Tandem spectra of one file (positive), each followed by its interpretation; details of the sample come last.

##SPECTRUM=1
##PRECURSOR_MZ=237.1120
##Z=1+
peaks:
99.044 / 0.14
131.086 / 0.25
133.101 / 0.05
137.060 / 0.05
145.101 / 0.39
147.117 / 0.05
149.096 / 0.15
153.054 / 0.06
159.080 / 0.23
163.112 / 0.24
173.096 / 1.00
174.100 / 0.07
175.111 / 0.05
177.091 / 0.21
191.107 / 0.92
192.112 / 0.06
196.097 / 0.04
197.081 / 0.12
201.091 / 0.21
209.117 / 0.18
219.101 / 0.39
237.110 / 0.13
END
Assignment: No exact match. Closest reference: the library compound, CC(C(=O)O)=C1CCC2(C)CCC(=O)C(C)C2C1=O ([M+H]+ 265.1434), shifted by -28.0313 (-C2H4). That gives C13H16O4 ([M+H]+). The link is tentative. Eluted at 2.9 min.
Annotated peaks: 237.110: C13H17O4+ precursor | 219.101: C13H15O3+ (H2O lost) | 209.117: C12H17O3+ (CO lost) | 201.091: C13H13O2+ (2 H2O lost) | 191.107: C12H15O2+ (CH2O2 lost) | 177.091: C11H13O2+ (C2H4O2 lost) | 175.111: C12H15O+ (CH2O3 lost) | 173.096: C12H13O+ (CH2O2 + H2O lost) | 163.112: C11H15O+ (C2H2O3 lost) | 159.080: C11H11O+ (C2H6O3 lost) | 149.096: C10H13O+ (C3H4O3 lost) | 147.117: C11H15+ (C2H2O4 lost) | 145.101: C11H13+ (C2H4O4 lost) | 133.101: C10H13+ | 131.086: C10H11+

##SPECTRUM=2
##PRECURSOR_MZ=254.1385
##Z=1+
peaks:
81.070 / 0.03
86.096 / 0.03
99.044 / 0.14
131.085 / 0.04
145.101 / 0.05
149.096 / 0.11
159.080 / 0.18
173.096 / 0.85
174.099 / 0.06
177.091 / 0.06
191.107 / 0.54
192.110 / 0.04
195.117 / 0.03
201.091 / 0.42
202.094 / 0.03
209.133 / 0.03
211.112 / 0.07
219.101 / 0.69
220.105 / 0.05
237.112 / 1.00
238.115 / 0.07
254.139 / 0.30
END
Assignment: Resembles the [M+NH4]+ spectrum of Ambrosic acid (C=C(C(=O)O)C1CC2(C)C(=O)CCC23OC1CC3C, m/z 282.1700); the precursor differs by -C2H4. Likely C13H16O4, observed as [M+NH4]+. The formula is firmer than the structure. Eluted at 3.3 min.
Annotated peaks: 254.139: C13H20NO4+ precursor | 237.112: C13H17O4+ (NH3 lost) | 219.101: C13H15O3+ (H2O + NH3 lost) | 201.091: C13H13O2+ (2 H2O + NH3 lost) | 191.107: C12H15O2+ (CH5NO2 lost) | 177.091: C11H13O2+ (C2H7NO2 lost) | 173.096: C12H13O+ (CH7NO3 lost) | 159.080: C11H11O+ (C2H9NO3 lost) | 149.096: C10H13O+ | 145.101: C11H13+ | 131.085: C10H11+ | 99.044: C5H7O2+ | 81.070: C6H9+

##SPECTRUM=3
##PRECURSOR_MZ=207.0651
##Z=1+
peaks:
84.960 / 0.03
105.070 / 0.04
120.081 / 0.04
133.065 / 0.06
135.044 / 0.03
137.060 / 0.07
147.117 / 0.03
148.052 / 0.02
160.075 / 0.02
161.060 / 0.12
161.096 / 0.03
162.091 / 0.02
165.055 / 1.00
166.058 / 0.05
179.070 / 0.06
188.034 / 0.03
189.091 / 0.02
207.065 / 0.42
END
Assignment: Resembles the [M+H-H2O]+ spectrum of 3-(2-hydroxyphenyl)propanoate (O=C(O)CCc1ccccc1O, m/z 149.0597); the precursor differs by +C2H2O2. Ion formula C11H11O4+. Treat the relationship as a lead only. Eluted at 3.6 min.
Annotated peaks: 207.065: C11H11O4+ precursor | 179.070: C10H11O3+ (CO lost) | 165.055: C9H9O3+ (C2H2O lost) | 161.060: C10H9O2+ (CH2O2 lost) | 137.060: C8H9O2+ (C3H2O2 lost)

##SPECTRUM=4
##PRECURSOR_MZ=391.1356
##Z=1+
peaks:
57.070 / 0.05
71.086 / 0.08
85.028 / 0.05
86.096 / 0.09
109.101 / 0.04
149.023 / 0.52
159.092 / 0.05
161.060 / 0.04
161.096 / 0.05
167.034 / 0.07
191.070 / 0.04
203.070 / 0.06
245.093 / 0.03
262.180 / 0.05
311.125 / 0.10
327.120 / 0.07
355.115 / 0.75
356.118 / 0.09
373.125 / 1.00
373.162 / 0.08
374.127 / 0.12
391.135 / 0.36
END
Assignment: Likely formula C18H24O8 ([M+Na]+, ion C18H24NaO8+). Eluted at 3.6 min.
Annotated peaks: 391.135: C18H24NaO8+ precursor | 373.125: C18H22NaO7+ (H2O lost) | 327.120: C17H20NaO5+ (CH2O2 + H2O lost) | 311.125: C17H20NaO4+ (CH4O4 lost) | 203.070: C12H11O3+ | 167.034: C8H7O4+ | 161.096: C11H13O+ | 149.023: C8H5O3+ | 85.028: C4H5O2+ | 71.086: C5H11+ | 57.070: C4H9+

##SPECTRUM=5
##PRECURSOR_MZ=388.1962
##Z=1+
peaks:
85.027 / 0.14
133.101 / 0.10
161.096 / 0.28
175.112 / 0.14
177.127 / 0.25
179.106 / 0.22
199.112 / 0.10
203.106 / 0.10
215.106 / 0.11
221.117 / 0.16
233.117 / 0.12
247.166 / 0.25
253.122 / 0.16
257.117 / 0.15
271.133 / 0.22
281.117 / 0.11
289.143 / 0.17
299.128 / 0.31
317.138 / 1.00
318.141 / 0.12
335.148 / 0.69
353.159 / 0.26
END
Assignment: Likely formula C18H26O8 ([M+NH4]+, ion C18H30NO8+). Eluted at 3.7 min.
Annotated peaks: 353.159: C18H25O7+ (H2O + NH3 lost) | 335.148: C18H23O6+ (2 H2O + NH3 lost) | 317.138: C18H21O5+ (H9NO3 lost) | 299.128: C18H19O4+ (H11NO4 lost) | 289.143: C17H21O4+ (CH9NO4 lost) | 271.133: C17H19O3+ | 257.117: C16H17O3+ | 253.122: C17H17O2+ | 221.117: C13H17O3+ | 203.106: C13H15O2+ | 199.112: C14H15O+ | 179.106: C11H15O2+ | 177.127: C12H17O+ | 175.112: C12H15O+ | 161.096: C11H13O+ | 133.101: C10H13+

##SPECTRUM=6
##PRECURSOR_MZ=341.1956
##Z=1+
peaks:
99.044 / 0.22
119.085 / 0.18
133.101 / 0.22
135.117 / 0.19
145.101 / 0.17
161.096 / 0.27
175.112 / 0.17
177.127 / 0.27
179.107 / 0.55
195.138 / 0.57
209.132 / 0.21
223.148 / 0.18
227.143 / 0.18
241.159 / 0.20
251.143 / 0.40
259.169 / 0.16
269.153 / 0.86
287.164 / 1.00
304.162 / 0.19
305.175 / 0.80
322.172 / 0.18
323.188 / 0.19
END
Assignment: Composition C18H29O6+; not identified further. Eluted at 3.7 min.
Annotated peaks: 305.175: C18H25O4+ (2 H2O lost) | 287.164: C18H23O3+ (3 H2O lost) | 269.153: C18H21O2+ (H8O4 lost) | 259.169: C17H23O2+ (CH6O4 lost) | 251.143: C18H19O+ (H10O5 lost) | 241.159: C17H21O+ | 227.143: C16H19O+ | 223.148: C17H19+ | 209.132: C16H17+ | 195.138: C12H19O2+ | 179.107: C11H15O2+ | 177.127: C12H17O+ | 175.112: C12H15O+ | 161.096: C11H13O+ | 145.101: C11H13+ | 135.117: C10H15+ | 133.101: C10H13+ | 119.085: C9H11+ | 99.044: C5H7O2+

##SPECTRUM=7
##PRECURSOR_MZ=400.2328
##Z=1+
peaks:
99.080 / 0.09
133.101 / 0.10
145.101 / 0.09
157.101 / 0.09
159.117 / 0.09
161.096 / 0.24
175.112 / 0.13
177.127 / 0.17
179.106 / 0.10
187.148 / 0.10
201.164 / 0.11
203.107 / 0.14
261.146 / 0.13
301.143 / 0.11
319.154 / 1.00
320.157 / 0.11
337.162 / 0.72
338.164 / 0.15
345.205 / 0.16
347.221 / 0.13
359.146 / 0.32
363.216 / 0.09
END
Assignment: Likely formula C20H30O7 ([M+NH4]+, ion C20H34NO7+). Eluted at 3.8 min.
Annotated peaks: 319.154: C18H23O5+ (C2H11NO2 lost) | 301.143: C18H21O4+ (C2H13NO3 lost) | 203.107: C13H15O2+ | 201.164: C15H21+ | 187.148: C14H19+ | 179.106: C11H15O2+ | 177.127: C12H17O+ | 175.112: C12H15O+ | 161.096: C11H13O+ | 159.117: C12H15+ | 157.101: C12H13+ | 145.101: C11H13+ | 133.101: C10H13+ | 99.080: C6H11O+

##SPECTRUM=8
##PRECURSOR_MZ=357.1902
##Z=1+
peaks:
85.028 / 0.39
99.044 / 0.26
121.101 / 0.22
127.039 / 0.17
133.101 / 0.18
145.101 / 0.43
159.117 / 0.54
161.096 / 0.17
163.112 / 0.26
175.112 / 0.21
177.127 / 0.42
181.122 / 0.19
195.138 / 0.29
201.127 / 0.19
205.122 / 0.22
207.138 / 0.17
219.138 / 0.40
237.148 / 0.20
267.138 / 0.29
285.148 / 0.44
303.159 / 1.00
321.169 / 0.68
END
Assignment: Likely formula C18H28O7 ([M+H]+, ion C18H29O7+). Eluted at 3.8 min.
Annotated peaks: 321.169: C18H25O5+ (2 H2O lost) | 303.159: C18H23O4+ (3 H2O lost) | 285.148: C18H21O3+ (H8O4 lost) | 267.138: C18H19O2+ (H10O5 lost) | 237.148: C14H21O3+ | 219.138: C14H19O2+ | 207.138: C13H19O2+ | 205.122: C13H17O2+ | 195.138: C12H19O2+ | 181.122: C11H17O2+ | 177.127: C12H17O+ | 175.112: C12H15O+ | 163.112: C11H15O+ | 161.096: C11H13O+ | 159.117: C12H15+ | 145.101: C11H13+ | 133.101: C10H13+ | 127.039: C6H7O3+ | 99.044: C5H7O2+ | 85.028: C4H5O2+

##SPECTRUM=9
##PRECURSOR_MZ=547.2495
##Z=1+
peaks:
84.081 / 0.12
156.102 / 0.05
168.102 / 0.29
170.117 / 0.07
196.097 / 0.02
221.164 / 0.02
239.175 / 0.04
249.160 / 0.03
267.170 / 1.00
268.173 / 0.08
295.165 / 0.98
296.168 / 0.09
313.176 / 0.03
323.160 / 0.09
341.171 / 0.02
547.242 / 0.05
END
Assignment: Precursor ion composition C24H39N2O12+; no structure assigned. Eluted at 3.9 min.
Annotated peaks: 323.160: C16H23N2O5+ | 295.165: C15H23N2O4+ | 267.170: C14H23N2O3+ | 170.117: C9H16NO2+ | 168.102: C9H14NO2+ | 156.102: C8H14NO2+ | 84.081: C5H10N+

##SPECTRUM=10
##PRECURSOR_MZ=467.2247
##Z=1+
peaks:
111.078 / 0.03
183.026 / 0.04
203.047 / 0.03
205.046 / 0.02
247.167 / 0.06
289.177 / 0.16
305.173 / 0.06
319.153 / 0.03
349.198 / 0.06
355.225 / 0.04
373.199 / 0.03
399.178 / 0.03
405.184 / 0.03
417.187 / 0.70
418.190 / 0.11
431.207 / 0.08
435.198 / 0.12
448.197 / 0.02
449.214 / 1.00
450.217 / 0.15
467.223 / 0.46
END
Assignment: Likely formula C22H36O9 ([M+Na]+, ion C22H36NaO9+). Eluted at 4.2 min.
Annotated peaks: 467.223: C22H36NaO9+ precursor | 449.214: C22H34NaO8+ (H2O lost) | 435.198: C21H32NaO8+ (CH4O lost) | 349.198: C18H30NaO5+ | 305.173: C16H26NaO4+ | 289.177: C16H26NaO3+ | 247.167: C14H24NaO2+ | 183.026: C6H8NaO5+

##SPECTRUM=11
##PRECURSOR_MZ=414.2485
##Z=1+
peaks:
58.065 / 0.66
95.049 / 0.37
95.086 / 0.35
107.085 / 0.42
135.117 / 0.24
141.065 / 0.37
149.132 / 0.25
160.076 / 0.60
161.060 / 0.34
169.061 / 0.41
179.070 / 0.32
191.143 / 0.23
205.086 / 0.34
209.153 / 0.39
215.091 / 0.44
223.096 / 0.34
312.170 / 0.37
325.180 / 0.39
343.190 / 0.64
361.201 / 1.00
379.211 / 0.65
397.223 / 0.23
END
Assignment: Composition C21H36NO7+; not identified further. Eluted at 4.2 min.
Annotated peaks: 397.223: C21H33O7+ (NH3 lost) | 379.211: C21H31O6+ (H2O + NH3 lost) | 361.201: C21H29O5+ (2 H2O + NH3 lost) | 343.190: C21H27O4+ (H9NO3 lost) | 325.180: C21H25O3+ (H11NO4 lost) | 223.096: C12H15O4+ | 215.091: C10H15O5+ | 209.153: C13H21O2+ | 205.086: C12H13O3+ | 191.143: C13H19O+ | 179.070: C10H11O3+ | 161.060: C10H9O2+ | 160.076: C10H10NO+ | 149.132: C11H17+ | 135.117: C10H15+ | 107.085: C8H11+ | 95.086: C7H11+ | 95.049: C6H7O+

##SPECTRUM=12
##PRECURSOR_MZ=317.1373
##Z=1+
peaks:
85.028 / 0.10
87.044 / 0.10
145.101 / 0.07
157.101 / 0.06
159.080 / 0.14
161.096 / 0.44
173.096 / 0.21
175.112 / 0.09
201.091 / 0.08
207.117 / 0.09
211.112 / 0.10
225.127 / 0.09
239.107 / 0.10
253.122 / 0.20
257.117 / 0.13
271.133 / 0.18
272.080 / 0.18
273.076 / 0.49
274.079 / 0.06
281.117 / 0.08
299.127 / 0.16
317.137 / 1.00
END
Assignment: Tentative composition C18H21O5+. This ion alone may not settle the call. Eluted at 4.2 min.
Annotated peaks: 317.137: C18H21O5+ precursor | 299.127: C18H19O4+ (H2O lost) | 281.117: C18H17O3+ (2 H2O lost) | 273.076: C15H13O5+ (C3H8 lost) | 271.133: C17H19O3+ (CH2O2 lost) | 257.117: C16H17O3+ (C2H4O2 lost) | 253.122: C17H17O2+ (CH2O2 + H2O lost) | 239.107: C16H15O2+ (C2H6O3 lost) | 225.127: C16H17O+ (C2H4O4 lost) | 211.112: C15H15O+ | 207.117: C16H15+ | 201.091: C13H13O2+ | 175.112: C12H15O+ | 173.096: C12H13O+ | 161.096: C11H13O+ | 159.080: C11H11O+ | 157.101: C12H13+ | 145.101: C11H13+ | 87.044: C4H7O2+ | 85.028: C4H5O2+

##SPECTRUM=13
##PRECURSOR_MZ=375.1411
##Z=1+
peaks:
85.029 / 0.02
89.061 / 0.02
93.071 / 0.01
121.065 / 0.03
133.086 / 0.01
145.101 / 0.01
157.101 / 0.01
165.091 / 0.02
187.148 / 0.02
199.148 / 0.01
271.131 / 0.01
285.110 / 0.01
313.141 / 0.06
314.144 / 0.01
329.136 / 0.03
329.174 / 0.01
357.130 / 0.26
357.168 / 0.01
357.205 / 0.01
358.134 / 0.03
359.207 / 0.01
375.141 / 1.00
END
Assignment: Likely formula C18H24O7 ([M+Na]+, ion C18H24NaO7+). Eluted at 4.2 min.
Annotated peaks: 375.141: C18H24NaO7+ precursor | 357.130: C18H22NaO6+ (H2O lost) | 329.136: C17H22NaO5+ (CH2O2 lost) | 313.141: C17H22NaO4+ (CH2O3 lost) | 285.110: C15H18NaO4+ (C3H6O3 lost) | 271.131: C15H20NaO3+ | 187.148: C14H19+ | 165.091: C10H13O2+ | 145.101: C11H13+ | 121.065: C8H9O+

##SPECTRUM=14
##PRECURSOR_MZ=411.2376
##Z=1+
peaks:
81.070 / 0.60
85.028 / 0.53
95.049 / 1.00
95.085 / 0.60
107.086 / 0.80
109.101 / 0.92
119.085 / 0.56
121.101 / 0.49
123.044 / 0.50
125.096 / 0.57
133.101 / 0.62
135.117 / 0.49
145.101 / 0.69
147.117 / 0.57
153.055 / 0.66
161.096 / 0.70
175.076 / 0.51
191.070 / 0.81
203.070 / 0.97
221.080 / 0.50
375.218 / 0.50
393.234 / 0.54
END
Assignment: Likely formula C22H34O7 ([M+H]+, ion C22H35O7+). Eluted at 4.2 min.
Annotated peaks: 221.080: C12H13O4+ | 203.070: C12H11O3+ | 191.070: C11H11O3+ | 175.076: C11H11O2+ | 161.096: C11H13O+ | 153.055: C8H9O3+ | 147.117: C11H15+ | 145.101: C11H13+ | 135.117: C10H15+ | 133.101: C10H13+ | 125.096: C8H13O+ | 123.044: C7H7O2+ | 119.085: C9H11+ | 109.101: C8H13+ | 107.086: C8H11+ | 95.085: C7H11+ | 95.049: C6H7O+ | 85.028: C4H5O2+ | 81.070: C6H9+

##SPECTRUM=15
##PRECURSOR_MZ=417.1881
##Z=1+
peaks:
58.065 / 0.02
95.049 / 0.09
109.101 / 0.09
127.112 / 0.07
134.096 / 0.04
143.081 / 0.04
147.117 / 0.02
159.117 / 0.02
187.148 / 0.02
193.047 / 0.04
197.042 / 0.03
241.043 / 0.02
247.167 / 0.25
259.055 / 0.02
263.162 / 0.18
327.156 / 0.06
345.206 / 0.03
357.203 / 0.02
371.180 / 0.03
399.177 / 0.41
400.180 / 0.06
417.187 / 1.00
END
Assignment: Likely formula C21H30O7 ([M+Na]+, ion C21H30NaO7+). Eluted at 4.3 min.
Annotated peaks: 417.187: C21H30NaO7+ precursor | 399.177: C21H28NaO6+ (H2O lost) | 327.156: C18H24NaO4+ (C3H6O3 lost) | 263.162: C14H24NaO3+ | 247.167: C14H24NaO2+ | 197.042: C7H10NaO5+ | 193.047: C8H10NaO4+ | 187.148: C14H19+ | 159.117: C12H15+ | 147.117: C11H15+ | 127.112: C8H15O+ | 109.101: C8H13+ | 95.049: C6H7O+

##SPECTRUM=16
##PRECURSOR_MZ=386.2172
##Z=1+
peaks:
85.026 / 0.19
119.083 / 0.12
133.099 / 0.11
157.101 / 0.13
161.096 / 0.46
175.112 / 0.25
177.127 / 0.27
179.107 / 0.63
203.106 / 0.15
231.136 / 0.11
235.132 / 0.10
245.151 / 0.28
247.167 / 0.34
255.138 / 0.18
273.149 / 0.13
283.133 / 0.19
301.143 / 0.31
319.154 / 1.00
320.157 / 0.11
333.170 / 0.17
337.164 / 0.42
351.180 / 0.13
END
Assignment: Likely formula C19H28O7 ([M+NH4]+, ion C19H32NO7+). Eluted at 4.3 min.
Annotated peaks: 351.180: C19H27O6+ (H2O + NH3 lost) | 337.164: C18H25O6+ (CH7NO lost) | 333.170: C19H25O5+ (2 H2O + NH3 lost) | 319.154: C18H23O5+ (CH9NO2 lost) | 301.143: C18H21O4+ (CH11NO3 lost) | 283.133: C18H19O3+ | 273.149: C17H21O3+ | 255.138: C17H19O2+ | 235.132: C14H19O3+ | 203.106: C13H15O2+ | 179.107: C11H15O2+ | 177.127: C12H17O+ | 175.112: C12H15O+ | 161.096: C11H13O+ | 157.101: C12H13+

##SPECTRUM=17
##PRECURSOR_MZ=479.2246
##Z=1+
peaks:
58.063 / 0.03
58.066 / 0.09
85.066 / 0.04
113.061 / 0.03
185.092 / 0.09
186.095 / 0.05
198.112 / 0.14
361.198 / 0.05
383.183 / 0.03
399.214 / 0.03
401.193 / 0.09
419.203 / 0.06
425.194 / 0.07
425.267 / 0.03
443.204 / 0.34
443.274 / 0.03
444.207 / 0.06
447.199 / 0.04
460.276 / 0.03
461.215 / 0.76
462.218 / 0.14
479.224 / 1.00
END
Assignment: Likely formula C23H36O9 ([M+Na]+, ion C23H36NaO9+). Eluted at 4.3 min.
Annotated peaks: 479.224: C23H36NaO9+ precursor | 461.215: C23H34NaO8+ (H2O lost) | 447.199: C22H32NaO8+ (CH4O lost) | 419.203: C21H32NaO7+ (C2H4O2 lost) | 401.193: C21H30NaO6+ (C2H6O3 lost) | 361.198: C19H30NaO5+

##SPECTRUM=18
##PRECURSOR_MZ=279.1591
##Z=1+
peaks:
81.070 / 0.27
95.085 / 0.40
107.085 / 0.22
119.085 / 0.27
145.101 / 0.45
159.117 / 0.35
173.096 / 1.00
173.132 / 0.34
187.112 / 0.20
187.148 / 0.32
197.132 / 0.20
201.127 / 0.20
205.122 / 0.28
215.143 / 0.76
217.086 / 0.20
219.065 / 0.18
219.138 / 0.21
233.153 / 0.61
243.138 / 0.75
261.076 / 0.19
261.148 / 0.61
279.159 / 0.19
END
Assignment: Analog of parthenolide (C=C1C(=O)OC2C1CCC(C)=CCCC1(C)OC21); mass difference +30.0106, +CH2O. So [M+H]+ of C16H22O4. Treat the relationship as a lead only. Eluted at 4.3 min.
Annotated peaks: 279.159: C16H23O4+ precursor | 261.148: C16H21O3+ (H2O lost) | 243.138: C16H19O2+ (2 H2O lost) | 233.153: C15H21O2+ (CH2O2 lost) | 219.138: C14H19O2+ (C2H4O2 lost) | 215.143: C15H19O+ (CH2O2 + H2O lost) | 205.122: C13H17O2+ (C3H6O2 lost) | 201.127: C14H17O+ (C2H6O3 lost) | 187.148: C14H19+ (C2H4O4 lost) | 187.112: C13H15O+ (C3H8O3 lost) | 173.096: C12H13O+ | 159.117: C12H15+ | 145.101: C11H13+ | 119.085: C9H11+ | 107.085: C8H11+ | 95.085: C7H11+ | 81.070: C6H9+

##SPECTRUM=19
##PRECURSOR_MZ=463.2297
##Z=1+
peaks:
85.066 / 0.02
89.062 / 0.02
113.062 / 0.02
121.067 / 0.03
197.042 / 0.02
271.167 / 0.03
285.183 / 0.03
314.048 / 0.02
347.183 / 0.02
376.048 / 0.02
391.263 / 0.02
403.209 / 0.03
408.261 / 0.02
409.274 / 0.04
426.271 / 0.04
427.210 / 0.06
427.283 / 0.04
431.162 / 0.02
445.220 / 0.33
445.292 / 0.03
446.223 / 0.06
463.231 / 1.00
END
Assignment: Likely formula C23H36O8 ([M+Na]+, ion C23H36NaO8+). Eluted at 4.4 min.
Annotated peaks: 463.231: C23H36NaO8+ precursor | 445.220: C23H34NaO7+ (H2O lost) | 403.209: C21H32NaO6+ (C2H4O2 lost) | 347.183: C18H28NaO5+ | 285.183: C17H26NaO2+ | 271.167: C16H24NaO2+ | 197.042: C7H10NaO5+

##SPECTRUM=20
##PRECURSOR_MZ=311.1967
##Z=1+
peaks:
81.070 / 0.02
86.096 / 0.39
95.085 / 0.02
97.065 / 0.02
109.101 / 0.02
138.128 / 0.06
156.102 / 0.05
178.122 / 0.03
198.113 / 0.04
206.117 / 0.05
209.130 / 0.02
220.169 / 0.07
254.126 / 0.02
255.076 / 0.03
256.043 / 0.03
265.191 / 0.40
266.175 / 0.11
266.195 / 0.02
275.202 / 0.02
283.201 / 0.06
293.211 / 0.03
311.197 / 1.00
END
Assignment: Composition C16H27N2O4+; not identified further. Eluted at 4.5 min.
Annotated peaks: 311.197: C16H27N2O4+ precursor | 283.201: C15H27N2O3+ (CO lost) | 266.175: C15H24NO3+ (CH3NO lost) | 265.191: C15H25N2O2+ (CH2O2 lost) | 220.169: C14H22NO+ (C2H5NO3 lost) | 206.117: C12H16NO2+ | 198.113: C10H16NO3+ | 178.122: C11H16NO+ | 156.102: C8H14NO2+ | 138.128: C9H16N+ | 109.101: C8H13+ | 97.065: C6H9O+ | 95.085: C7H11+ | 86.096: C5H12N+ | 81.070: C6H9+

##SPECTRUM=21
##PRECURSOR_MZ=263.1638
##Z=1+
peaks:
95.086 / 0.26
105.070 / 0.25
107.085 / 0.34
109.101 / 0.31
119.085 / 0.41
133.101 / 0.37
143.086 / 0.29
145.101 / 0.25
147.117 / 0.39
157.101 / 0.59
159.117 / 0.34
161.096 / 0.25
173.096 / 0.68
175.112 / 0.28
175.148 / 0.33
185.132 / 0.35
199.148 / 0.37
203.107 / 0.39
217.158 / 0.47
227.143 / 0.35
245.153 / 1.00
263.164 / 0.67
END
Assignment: Level 3: related to the [M+H]+ ion of parthenolide, C=C1C(=O)OC2C1CCC(C)=CCCC1(C)OC21, with +CH2 (+14.0157 Da). That gives C16H22O3 ([M+H]+). Most simply one more CH2 (methylated form or homolog), position undetermined. Treat the relationship as a lead only. Eluted at 4.5 min.
Annotated peaks: 263.164: C16H23O3+ precursor | 245.153: C16H21O2+ (H2O lost) | 227.143: C16H19O+ (2 H2O lost) | 217.158: C15H21O+ (CH2O2 lost) | 203.107: C13H15O2+ (C3H8O lost) | 199.148: C15H19+ (CH2O2 + H2O lost) | 185.132: C14H17+ (C2H6O3 lost) | 175.148: C13H19+ (C3H4O3 lost) | 175.112: C12H15O+ (C4H8O2 lost) | 173.096: C12H13O+ (C4H10O2 lost) | 161.096: C11H13O+ | 159.117: C12H15+ | 157.101: C12H13+ | 147.117: C11H15+ | 145.101: C11H13+ | 143.086: C11H11+ | 133.101: C10H13+ | 119.085: C9H11+ | 109.101: C8H13+ | 107.085: C8H11+ | 105.070: C8H9+ | 95.086: C7H11+

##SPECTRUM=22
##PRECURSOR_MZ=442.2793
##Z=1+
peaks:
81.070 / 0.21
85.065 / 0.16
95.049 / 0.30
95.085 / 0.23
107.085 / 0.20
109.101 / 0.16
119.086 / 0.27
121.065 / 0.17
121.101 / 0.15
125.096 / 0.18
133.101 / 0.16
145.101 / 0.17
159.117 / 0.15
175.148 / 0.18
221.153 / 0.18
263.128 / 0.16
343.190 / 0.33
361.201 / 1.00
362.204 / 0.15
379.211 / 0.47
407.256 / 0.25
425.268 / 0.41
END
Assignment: Likely formula C23H36O7 ([M+NH4]+, ion C23H40NO7+). Eluted at 4.7 min.
Annotated peaks: 379.211: C21H31O6+ (C2H9NO lost) | 361.201: C21H29O5+ (C2H11NO2 lost) | 343.190: C21H27O4+ (C2H13NO3 lost) | 221.153: C14H21O2+ | 175.148: C13H19+ | 159.117: C12H15+ | 145.101: C11H13+ | 133.101: C10H13+ | 125.096: C8H13O+ | 121.065: C8H9O+ | 119.086: C9H11+ | 109.101: C8H13+ | 107.085: C8H11+ | 95.085: C7H11+ | 95.049: C6H7O+ | 85.065: C5H9O+ | 81.070: C6H9+

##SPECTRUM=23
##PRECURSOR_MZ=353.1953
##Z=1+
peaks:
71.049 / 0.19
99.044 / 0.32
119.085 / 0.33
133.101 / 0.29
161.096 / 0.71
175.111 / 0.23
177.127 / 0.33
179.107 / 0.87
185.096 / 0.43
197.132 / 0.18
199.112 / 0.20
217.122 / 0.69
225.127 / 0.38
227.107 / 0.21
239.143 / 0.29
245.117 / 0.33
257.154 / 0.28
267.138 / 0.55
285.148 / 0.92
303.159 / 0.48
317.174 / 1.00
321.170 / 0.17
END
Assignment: Composition C19H29O6+; not identified further. Eluted at 4.7 min.
Annotated peaks: 321.170: C18H25O5+ (CH4O lost) | 317.174: C19H25O4+ (2 H2O lost) | 303.159: C18H23O4+ (CH6O2 lost) | 285.148: C18H21O3+ (CH8O3 lost) | 267.138: C18H19O2+ (CH10O4 lost) | 257.154: C17H21O2+ (C2H8O4 lost) | 239.143: C17H19O+ | 225.127: C16H17O+ | 217.122: C14H17O2+ | 185.096: C13H13O+ | 179.107: C11H15O2+ | 177.127: C12H17O+ | 175.111: C12H15O+ | 161.096: C11H13O+ | 133.101: C10H13+ | 119.085: C9H11+ | 99.044: C5H7O2+ | 71.049: C4H7O+

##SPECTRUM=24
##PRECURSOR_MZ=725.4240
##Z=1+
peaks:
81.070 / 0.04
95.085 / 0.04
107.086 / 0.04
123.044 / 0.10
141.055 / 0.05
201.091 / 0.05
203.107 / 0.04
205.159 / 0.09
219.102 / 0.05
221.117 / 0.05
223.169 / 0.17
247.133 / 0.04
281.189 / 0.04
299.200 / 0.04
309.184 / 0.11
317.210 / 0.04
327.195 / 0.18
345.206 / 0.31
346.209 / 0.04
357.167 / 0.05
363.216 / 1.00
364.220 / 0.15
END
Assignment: Composition C42H61O10+; not identified further. Eluted at 4.8 min.
Annotated peaks: 363.216: C21H31O5+ | 345.206: C21H29O4+ | 327.195: C21H27O3+ | 309.184: C21H25O2+ | 299.200: C20H27O2+ | 223.169: C14H23O2+ | 221.117: C13H17O3+ | 219.102: C13H15O3+ | 205.159: C14H21O+ | 203.107: C13H15O2+ | 201.091: C13H13O2+ | 141.055: C7H9O3+ | 123.044: C7H7O2+ | 107.086: C8H11+ | 95.085: C7H11+ | 81.070: C6H9+

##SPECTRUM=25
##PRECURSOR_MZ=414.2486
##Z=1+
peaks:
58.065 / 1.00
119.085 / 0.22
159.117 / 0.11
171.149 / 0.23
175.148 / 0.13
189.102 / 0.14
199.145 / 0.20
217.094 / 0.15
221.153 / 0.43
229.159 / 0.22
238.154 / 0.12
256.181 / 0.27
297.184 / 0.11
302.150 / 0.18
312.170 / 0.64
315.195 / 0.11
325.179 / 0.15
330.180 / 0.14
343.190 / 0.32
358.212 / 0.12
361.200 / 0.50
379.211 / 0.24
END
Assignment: Composition C21H36NO7+; not identified further. Eluted at 4.8 min.
Annotated peaks: 379.211: C21H31O6+ (H2O + NH3 lost) | 361.200: C21H29O5+ (2 H2O + NH3 lost) | 343.190: C21H27O4+ (H9NO3 lost) | 325.179: C21H25O3+ (H11NO4 lost) | 315.195: C20H27O3+ (CH9NO4 lost) | 297.184: C20H25O2+ | 221.153: C14H21O2+ | 175.148: C13H19+ | 159.117: C12H15+ | 119.085: C9H11+

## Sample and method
Source: Alternaria
Instrument: Q Exactive
Method: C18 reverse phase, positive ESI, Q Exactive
Time: 3 weeks
Material: fungal culture extract
Extract: ethyl acetate
Study: Chemical and Genetic Fungal Diversity
Accession: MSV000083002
